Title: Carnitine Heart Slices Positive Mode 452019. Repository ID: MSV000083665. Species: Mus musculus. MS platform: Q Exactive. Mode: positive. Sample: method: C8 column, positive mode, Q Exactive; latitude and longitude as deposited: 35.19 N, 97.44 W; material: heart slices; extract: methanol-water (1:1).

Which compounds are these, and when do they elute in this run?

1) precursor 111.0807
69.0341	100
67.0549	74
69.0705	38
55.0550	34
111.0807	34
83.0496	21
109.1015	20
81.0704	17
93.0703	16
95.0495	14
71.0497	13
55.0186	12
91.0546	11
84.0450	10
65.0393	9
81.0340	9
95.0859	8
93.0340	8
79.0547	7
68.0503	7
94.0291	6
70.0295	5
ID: Composition C7H11O+; not identified further. May be an in-source fragment. Elutes at 0.1 min.
Peak assignments: 55.0186: C3H3O+; 55.0550: C4H7+; 65.0393: C5H5+; 67.0549: C5H7+; 69.0341: C4H5O+; 69.0705: C5H9+; 71.0497: C4H7O+; 79.0547: C6H7+; 81.0340: C5H5O+; 81.0704: C6H9+; 83.0496: C5H7O+; 93.0703: C7H9+; 95.0495: C6H7O+; 111.0807: C7H11O+ precursor

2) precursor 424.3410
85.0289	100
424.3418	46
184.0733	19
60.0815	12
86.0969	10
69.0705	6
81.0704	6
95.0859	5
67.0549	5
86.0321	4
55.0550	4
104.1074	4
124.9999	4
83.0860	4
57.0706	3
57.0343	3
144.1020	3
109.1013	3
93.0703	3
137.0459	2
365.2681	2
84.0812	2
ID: Lipid: CAR 18:2 (C25H45NO4, [M+H]+). Double-bond position and branching are not determined. Elutes at 2.9 min.
Peak assignments: 55.0550: C4H7+; 60.0815: C3H10N+; 67.0549: C5H7+; 69.0705: C5H9+; 81.0704: C6H9+; 85.0289: C4H5O2+; 86.0969: C5H12N+; 95.0859: C7H11+; 104.1074: C5H14NO+; 184.0733: C9H12O4+•; 424.3418: C25H46NO4+ precursor

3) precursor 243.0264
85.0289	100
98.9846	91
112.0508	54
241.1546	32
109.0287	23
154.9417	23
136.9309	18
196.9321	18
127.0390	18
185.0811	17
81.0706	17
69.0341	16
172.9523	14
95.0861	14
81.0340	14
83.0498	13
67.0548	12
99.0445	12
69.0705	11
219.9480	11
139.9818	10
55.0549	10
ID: Composition C6H12O8P+; not identified further. Another ion of the same compound would help confirm this. Elutes at 1.2 min.
Peak assignments: 55.0549: C4H7+; 67.0548: C5H7+; 69.0341: C4H5O+; 69.0705: C5H9+; 81.0340: C5H5O+; 83.0498: C5H7O+; 85.0289: C4H5O2+; 98.9846: H4O4P+; 99.0445: C5H7O2+; 109.0287: C6H5O2+; 127.0390: C6H7O3+

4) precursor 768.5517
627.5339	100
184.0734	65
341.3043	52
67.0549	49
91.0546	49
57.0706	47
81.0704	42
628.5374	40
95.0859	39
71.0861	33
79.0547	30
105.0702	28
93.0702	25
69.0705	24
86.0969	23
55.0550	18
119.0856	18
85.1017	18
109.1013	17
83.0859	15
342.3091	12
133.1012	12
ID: Composition C43H79NO8P+; not identified further. Elutes at 5.3 min.
Peak assignments: 55.0550: C4H7+; 57.0706: C4H9+; 67.0549: C5H7+; 69.0705: C5H9+; 71.0861: C5H11+; 79.0547: C6H7+; 81.0704: C6H9+; 83.0859: C6H11+; 85.1017: C6H13+; 86.0969: C5H12N+; 91.0546: C7H7+; 93.0702: C7H9+; 95.0859: C7H11+; 105.0702: C8H9+; 109.1013: C8H13+; 119.0856: C9H11+; 133.1012: C10H13+; 184.0734: C5H15NO4P+; 341.3043: C21H41O3+; 627.5339: C41H71O4+

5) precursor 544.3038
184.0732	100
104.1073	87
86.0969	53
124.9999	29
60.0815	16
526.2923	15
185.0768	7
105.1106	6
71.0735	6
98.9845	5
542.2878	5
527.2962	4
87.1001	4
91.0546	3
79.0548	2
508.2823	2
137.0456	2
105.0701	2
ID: Ion C27H47NO8P+; neutral C27H46NO8P, RDBE 6; structure open. Elutes at 2.6 min.
Peak assignments: 60.0815: C3H10N+; 86.0969: C5H12N+; 98.9845: H4O4P+; 104.1073: C5H14NO+; 124.9999: C2H6O4P+; 184.0732: C5H15NO4P+; 526.2923: C27H45NO7P+

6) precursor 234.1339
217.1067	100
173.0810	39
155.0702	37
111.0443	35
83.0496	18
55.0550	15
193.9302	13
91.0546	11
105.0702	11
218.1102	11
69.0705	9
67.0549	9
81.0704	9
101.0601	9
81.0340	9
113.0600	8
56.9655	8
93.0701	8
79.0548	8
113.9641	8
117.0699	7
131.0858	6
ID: Formula only (level 4): ion C10H20NO5+; adduct uncertain. Elutes at 2.3 min.
Peak assignments: 55.0550: C4H7+; 67.0549: C5H7+; 69.0705: C5H9+; 79.0548: C6H7+; 81.0340: C5H5O+; 81.0704: C6H9+; 83.0496: C5H7O+; 91.0546: C7H7+; 93.0701: C7H9+; 101.0601: C5H9O2+; 105.0702: C8H9+; 111.0443: C6H7O2+; 113.0600: C6H9O2+; 117.0699: C9H9+; 155.0702: C8H11O3+; 173.0810: C8H13O4+; 217.1067: C10H17O5+
